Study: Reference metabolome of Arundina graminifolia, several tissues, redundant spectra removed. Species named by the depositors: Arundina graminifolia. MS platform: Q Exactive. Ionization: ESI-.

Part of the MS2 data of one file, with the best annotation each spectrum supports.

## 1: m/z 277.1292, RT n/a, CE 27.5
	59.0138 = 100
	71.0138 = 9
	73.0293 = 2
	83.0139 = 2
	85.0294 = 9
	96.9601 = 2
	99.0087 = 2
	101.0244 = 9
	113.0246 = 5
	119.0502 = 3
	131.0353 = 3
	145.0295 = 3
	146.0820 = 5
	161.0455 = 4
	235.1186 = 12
C12H21O7-; most likely C12H22O7 as [M-H]-. No structure assigned.
Peaks: 235.1186 C10H19O6- (C2H2O lost) | 113.0246 C5H5O3- | 101.0244 C4H5O3- | 85.0294 C4H5O2- | 71.0138 C3H3O2- | 59.0138 C2H3O2-

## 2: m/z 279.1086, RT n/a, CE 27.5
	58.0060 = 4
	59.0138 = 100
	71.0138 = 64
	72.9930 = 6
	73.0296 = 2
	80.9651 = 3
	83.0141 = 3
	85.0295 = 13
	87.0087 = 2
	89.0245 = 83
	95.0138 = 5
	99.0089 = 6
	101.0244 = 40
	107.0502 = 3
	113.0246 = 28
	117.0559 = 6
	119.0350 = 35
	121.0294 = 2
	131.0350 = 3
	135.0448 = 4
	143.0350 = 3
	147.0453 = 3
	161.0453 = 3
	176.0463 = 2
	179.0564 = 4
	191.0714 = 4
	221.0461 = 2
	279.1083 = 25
C11H19O8-; most likely C11H20O8 as [M-H]-. No structure assigned.
Peaks: 279.1083 C11H19O8- (precursor) | 119.0350 C4H7O4- | 117.0559 C5H9O3- | 113.0246 C5H5O3- | 101.0244 C4H5O3- | 99.0089 C4H3O3- | 95.0138 C5H3O2- | 89.0245 C3H5O3- | 85.0295 C4H5O2- | 72.9930 C2HO3- | 71.0138 C3H3O2- | 59.0138 C2H3O2-

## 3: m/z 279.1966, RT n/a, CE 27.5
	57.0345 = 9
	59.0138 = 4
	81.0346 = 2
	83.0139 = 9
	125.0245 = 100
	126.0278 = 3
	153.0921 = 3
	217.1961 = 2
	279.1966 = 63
C17H27O3-; most likely C17H28O3 as [M-H]-. No structure assigned.
Peaks: 279.1966 C17H27O3- (precursor) | 125.0245 C6H5O3- | 83.0139 C4H3O2- | 57.0345 C3H5O-
Possible structures for C17H28O3 [M-H]- (probability): 3-dodec-11-enylidene-4-hydroxy-5-methyloxolan-2-one, C=CCCCCCCCCCC=C1C(=O)OC(C)C1O: 6% | CCCCCCCCCCCOc1cc(O)cc(O)c1 (in silico): 5% | other: 89%

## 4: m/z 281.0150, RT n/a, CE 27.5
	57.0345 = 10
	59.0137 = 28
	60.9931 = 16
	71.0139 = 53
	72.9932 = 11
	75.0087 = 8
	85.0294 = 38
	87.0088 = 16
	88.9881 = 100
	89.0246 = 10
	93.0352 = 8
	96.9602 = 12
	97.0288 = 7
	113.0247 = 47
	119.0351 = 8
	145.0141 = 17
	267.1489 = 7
Best ion formula, uncertain: C8H9O11-.
Peaks: 145.0141 C5H5O5- | 119.0351 C4H7O4- | 113.0247 C5H5O3- | 97.0288 C5H5O2- | 89.0246 C3H5O3- | 88.9881 C2HO4- | 87.0088 C3H3O3- | 85.0294 C4H5O2- | 75.0087 C2H3O3- | 72.9932 C2HO3- | 71.0139 C3H3O2- | 60.9931 CHO3- | 59.0137 C2H3O2- | 57.0345 C3H5O-

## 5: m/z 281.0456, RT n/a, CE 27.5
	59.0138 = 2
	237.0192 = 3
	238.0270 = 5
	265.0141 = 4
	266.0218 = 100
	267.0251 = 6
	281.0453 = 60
C16H9O5-; most likely C16H10O5 as [M-H]-. No structure assigned.
Possible structures for C16H10O5 [M-H]- (probability): 9-O-Methylcoumestrol, COc1ccc2c(c1)oc1c3ccc(O)cc3oc(=O)c21: 18% | other: 82%

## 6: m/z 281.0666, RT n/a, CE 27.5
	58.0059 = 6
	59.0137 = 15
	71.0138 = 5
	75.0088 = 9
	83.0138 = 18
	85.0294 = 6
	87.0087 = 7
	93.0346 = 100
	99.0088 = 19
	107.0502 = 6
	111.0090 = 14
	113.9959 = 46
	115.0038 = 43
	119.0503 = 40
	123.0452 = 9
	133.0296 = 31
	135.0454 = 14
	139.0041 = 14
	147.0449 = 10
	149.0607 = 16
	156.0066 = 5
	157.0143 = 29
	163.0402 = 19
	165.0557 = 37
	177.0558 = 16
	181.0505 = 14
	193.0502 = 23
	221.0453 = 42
Composition C13H13O7-; not identified further.
Peaks: 221.0453 C11H9O5- (C2H4O2 lost) | 193.0502 C10H9O4- (C3H4O3 lost) | 181.0505 C9H9O4- | 177.0558 C10H9O3- | 165.0557 C9H9O3- | 163.0402 C9H7O3- | 157.0143 C6H5O5- | 149.0607 C9H9O2- | 147.0449 C9H7O2- | 135.0454 C8H7O2- | 133.0296 C8H5O2- | 123.0452 C7H7O2- | 119.0503 C8H7O- | 115.0038 C4H3O4- | 113.9959 C4H2O4-• | 111.0090 C5H3O3- | 107.0502 C7H7O- | 99.0088 C4H3O3- | 93.0346 C6H5O- | 87.0087 C3H3O3- | 85.0294 C4H5O2- | 83.0138 C4H3O2- | 75.0088 C2H3O3- | 71.0138 C3H3O2- | 59.0137 C2H3O2-

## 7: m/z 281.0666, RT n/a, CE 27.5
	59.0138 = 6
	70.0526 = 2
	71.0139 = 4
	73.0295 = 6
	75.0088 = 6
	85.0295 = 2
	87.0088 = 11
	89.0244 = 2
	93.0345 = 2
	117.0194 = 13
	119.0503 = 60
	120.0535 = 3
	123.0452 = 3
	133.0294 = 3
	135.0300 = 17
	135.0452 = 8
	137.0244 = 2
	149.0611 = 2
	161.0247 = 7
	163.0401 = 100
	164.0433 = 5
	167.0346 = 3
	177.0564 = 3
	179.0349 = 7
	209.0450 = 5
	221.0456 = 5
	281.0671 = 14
C13H13O7-; most likely C13H14O7 as [M-H]-. No structure assigned.
Peaks: 281.0671 C13H13O7- (precursor) | 221.0456 C11H9O5- (C2H4O2 lost) | 179.0349 C9H7O4- | 163.0401 C9H7O3- | 161.0247 C9H5O3- | 135.0452 C8H7O2- | 135.0300 C4H7O5- | 119.0503 C8H7O- | 117.0194 C4H5O4- | 87.0088 C3H3O3- | 75.0088 C2H3O3- | 73.0295 C3H5O2- | 59.0138 C2H3O2-
Possible structures for C13H14O7 [M-H]- (probability): O=C(C=Cc1ccc(O)cc1)OC(C(=O)O)C(O)CO (in silico): 6% | O=C(C=Cc1ccc(O)cc1)OC(CO)C(O)C(=O)O (in silico): 5% | O=C(C=Cc1ccc(O)cc1)OCC(O)C(O)C(=O)O (in silico): 4% | other: 85%

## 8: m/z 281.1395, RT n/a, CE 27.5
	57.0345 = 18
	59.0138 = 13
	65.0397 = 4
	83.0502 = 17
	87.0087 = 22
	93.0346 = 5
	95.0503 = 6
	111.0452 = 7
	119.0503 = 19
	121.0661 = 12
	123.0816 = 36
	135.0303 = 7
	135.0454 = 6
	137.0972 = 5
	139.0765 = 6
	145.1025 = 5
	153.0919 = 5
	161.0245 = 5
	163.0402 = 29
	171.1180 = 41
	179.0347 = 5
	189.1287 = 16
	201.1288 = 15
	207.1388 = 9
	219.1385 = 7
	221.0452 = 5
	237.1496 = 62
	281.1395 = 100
C15H21O5-; most likely C15H22O5 as [M-H]-. No structure assigned.
Peaks: 281.1395 C15H21O5- (precursor) | 237.1496 C14H21O3- (CO2 lost) | 207.1388 C13H19O2- (C2H2O3 lost) | 201.1288 C14H17O- (CH4O4 lost) | 189.1287 C13H17O- (C2H4O4 lost) | 179.0347 C9H7O4- | 171.1180 C13H15- | 163.0402 C9H7O3- | 153.0919 C9H13O2- | 145.1025 C11H13- | 139.0765 C8H11O2- | 137.0972 C9H13O- | 135.0454 C8H7O2- | 135.0303 C4H7O5- | 123.0816 C8H11O- | 121.0661 C8H9O- | 119.0503 C8H7O- | 111.0452 C6H7O2- | 95.0503 C6H7O- | 93.0346 C6H5O- | 87.0087 C3H3O3- | 83.0502 C5H7O- | 65.0397 C5H5- | 59.0138 C2H3O2- | 57.0345 C3H5O-
Possible structures for C15H22O5 [M-H]- (probability): CC(C=CC1(O)C2(C)COC1(C)CC(O)C2)=CC(=O)O: 43% | CC(C=CC1CC2(CO2)CC(CC(=O)O)O1)=CCCO: 9% | other: 48%

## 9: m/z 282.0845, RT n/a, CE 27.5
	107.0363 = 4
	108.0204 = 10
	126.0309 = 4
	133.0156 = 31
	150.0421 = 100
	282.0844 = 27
Putatively Guanosine (C10H13N5O5, [M-H]-): [nH]1c(=N)nc(O)c2ncn(C3OC(CO)C(O)C3O)c12.
Peaks: 282.0844 C10H12N5O5- (precursor) | 150.0421 C5H4N5O- | 126.0309 C4H4N3O2- | 108.0204 C4H2N3O- | 107.0363 C4H3N4-

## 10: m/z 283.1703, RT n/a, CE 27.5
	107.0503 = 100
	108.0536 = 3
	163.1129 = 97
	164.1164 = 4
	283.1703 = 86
C19H23O2-; most likely C19H24O2 as [M-H]-. No structure assigned.
Peaks: 283.1703 C19H23O2- (precursor) | 163.1129 C11H15O- | 107.0503 C7H7O-
Possible structures for C19H24O2 [M-H]- (probability): Cc1ccc(O)c(Cc2cc(C)cc(C(C)(C)C)c2O)c1: 47% | other: 53%

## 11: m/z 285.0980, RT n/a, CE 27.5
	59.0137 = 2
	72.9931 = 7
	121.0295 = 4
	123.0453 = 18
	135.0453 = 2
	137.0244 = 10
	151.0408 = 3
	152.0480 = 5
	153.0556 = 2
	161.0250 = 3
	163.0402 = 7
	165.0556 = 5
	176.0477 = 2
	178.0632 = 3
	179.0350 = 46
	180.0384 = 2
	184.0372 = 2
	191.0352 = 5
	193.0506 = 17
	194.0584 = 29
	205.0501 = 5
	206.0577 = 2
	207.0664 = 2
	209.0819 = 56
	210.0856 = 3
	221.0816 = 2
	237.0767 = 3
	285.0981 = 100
C13H17O7-; most likely C13H18O7 as [M-H]-. No structure assigned.
Peaks: 285.0981 C13H17O7- (precursor) | 237.0767 C12H13O5- (CH4O2 lost) | 209.0819 C11H13O4- (C2H4O3 lost) | 194.0584 C10H10O4-• | 193.0506 C10H9O4- (C3H8O3 lost) | 191.0352 C10H7O4- (C3H10O3 lost) | 179.0350 C9H7O4- | 165.0556 C9H9O3- | 163.0402 C9H7O3- | 153.0556 C8H9O3- | 151.0408 C8H7O3- | 137.0244 C7H5O3- | 123.0453 C7H7O2- | 121.0295 C7H5O2- | 72.9931 C2HO3-

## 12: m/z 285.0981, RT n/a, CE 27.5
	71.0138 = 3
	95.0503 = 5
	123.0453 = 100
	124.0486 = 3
C13H17O7-; most likely C13H18O7 as [M-H]-. No structure assigned.
Peaks: 123.0453 C7H7O2- | 95.0503 C6H7O-
Possible structures for C13H18O7 [M-H]- (probability): OCC1OC(OCc2cccc(O)c2)C(O)C(O)C1O: 4% | Gastrodin, OCc1ccc(OC2OC(CO)C(O)C(O)C2O)cc1: 4% | OCc1cccc(OC2C(O)OC(CO)C(O)C2O)c1: 3% | other: 89%
